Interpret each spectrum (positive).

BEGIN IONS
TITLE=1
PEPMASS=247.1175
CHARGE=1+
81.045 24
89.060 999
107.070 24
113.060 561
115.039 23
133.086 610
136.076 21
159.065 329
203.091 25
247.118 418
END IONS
Ion formula probably C11H19O6+. Confidence 0.60. Observed at 126 s.
Peaks:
89.060 C4H9O2+
113.060 C6H9O2+
133.086 C6H13O3+
159.065 C7H11O4+
247.118 C11H19O6+ precursor

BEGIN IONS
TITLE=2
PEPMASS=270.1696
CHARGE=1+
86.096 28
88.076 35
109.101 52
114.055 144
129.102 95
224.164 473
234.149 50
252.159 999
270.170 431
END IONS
Likely formula C14H23NO4 ([M+H]+, ion C14H24NO4+). Confidence 0.83. Observed at 127 s.
Peaks:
109.101 C8H13+
114.055 C5H8NO2+
224.164 C13H22NO2+
234.149 C14H20NO2+
252.159 C14H22NO3+
270.170 C14H24NO4+ precursor
Chance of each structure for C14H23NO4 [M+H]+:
0.27 O=C(O)CCCCCCCC(=O)C=CC=NCCO
0.05 CCCCCCCC(=O)C1=C(O)C(CCO)NC1=O
0.68 other

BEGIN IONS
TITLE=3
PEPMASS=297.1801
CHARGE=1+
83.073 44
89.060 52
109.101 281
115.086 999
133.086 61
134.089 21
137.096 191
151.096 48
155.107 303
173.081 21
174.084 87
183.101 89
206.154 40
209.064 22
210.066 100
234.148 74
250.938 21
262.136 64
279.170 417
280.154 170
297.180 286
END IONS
Likely formula C15H24N2O4 ([M+H]+, ion C15H25N2O4+). Class: Carboxylic acids and derivatives. Confidence 0.84. Observed at 129 s.
Peaks:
109.101 C8H13+
115.086 C5H11N2O+
137.096 C9H13O+
151.096 C6H15O4+
155.107 C9H15O2+
183.101 C10H15O3+
206.154 C13H20NO+
234.148 C14H20NO2+
279.170 C15H23N2O3+
280.154 C15H22NO4+
297.180 C15H25N2O4+ precursor

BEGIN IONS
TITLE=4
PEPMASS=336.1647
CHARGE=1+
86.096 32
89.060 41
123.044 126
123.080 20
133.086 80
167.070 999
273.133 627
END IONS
Likely formula C14H22O8 ([M+NH4]+, ion C14H26NO8+). Confidence 0.87. Observed at 131 s.
Peaks:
89.060 C4H9O2+
123.044 C7H7O2+
133.086 C6H13O3+
167.070 C9H11O3+
273.133 C13H21O6+

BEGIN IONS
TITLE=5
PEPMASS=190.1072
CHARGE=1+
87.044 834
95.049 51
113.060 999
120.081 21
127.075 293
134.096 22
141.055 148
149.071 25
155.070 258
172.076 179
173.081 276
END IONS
Ion formula C8H16NO4+; adduct and structure open. Confidence 1.00. Observed at 133 s.
Peaks:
87.044 C4H7O2+
95.049 C6H7O+
113.060 C6H9O2+
127.075 C7H11O2+
141.055 C7H9O3+
155.070 C8H11O3+
173.081 C8H13O4+

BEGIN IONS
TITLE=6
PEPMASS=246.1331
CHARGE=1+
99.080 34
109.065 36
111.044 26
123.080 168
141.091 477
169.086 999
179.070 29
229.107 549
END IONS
Likely formula C11H16O5 ([M+NH4]+, ion C11H20NO5+). Confidence 0.99. Observed at 133 s.
Peaks:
123.080 C8H11O+
141.091 C8H13O2+
169.086 C9H13O3+
229.107 C11H17O5+

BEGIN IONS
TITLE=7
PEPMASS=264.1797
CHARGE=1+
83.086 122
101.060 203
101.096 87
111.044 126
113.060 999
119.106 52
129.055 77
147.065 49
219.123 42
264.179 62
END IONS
Likely formula C12H22O5 ([M+NH4]+, ion C12H26NO5+). Confidence 0.87. Observed at 137 s.
Peaks:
83.086 C6H11+
101.060 C5H9O2+
101.096 C6H13O+
111.044 C6H7O2+
113.060 C6H9O2+
119.106 C6H15O2+
129.055 C6H9O3+
147.065 C6H11O4+
219.123 C10H19O5+
264.179 C12H26NO5+ precursor

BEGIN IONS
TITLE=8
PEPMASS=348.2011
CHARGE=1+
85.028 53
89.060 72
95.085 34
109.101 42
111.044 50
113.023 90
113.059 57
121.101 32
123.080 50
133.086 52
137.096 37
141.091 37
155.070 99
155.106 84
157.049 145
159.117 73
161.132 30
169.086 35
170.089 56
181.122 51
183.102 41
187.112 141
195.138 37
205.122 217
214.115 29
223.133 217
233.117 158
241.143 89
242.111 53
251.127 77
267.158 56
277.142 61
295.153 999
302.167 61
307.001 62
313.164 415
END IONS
Likely formula C16H26O7 ([M+NH4]+, ion C16H30NO7+). Confidence 1.00. Observed at 138 s.
Peaks:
85.028 C4H5O2+
89.060 C4H9O2+
109.101 C8H13+
111.044 C6H7O2+
113.023 C5H5O3+
113.059 C6H9O2+
123.080 C8H11O+
133.086 C6H13O3+
155.070 C8H11O3+
155.106 C9H15O2+
157.049 C7H9O4+
159.117 C12H15+
181.122 C11H17O2+
183.102 C10H15O3+
187.112 C13H15O+
205.122 C13H17O2+
223.133 C13H19O3+
233.117 C14H17O3+
241.143 C13H21O4+
251.127 C14H19O4+
267.158 C15H23O4+
277.142 C16H21O4+
295.153 C16H23O5+
313.164 C16H25O6+

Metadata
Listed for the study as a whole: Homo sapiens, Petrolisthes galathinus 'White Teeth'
Mass spectrometer: Q Exactive
Sample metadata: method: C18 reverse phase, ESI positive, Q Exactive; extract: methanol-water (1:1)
Study: phase2 1000 teeth
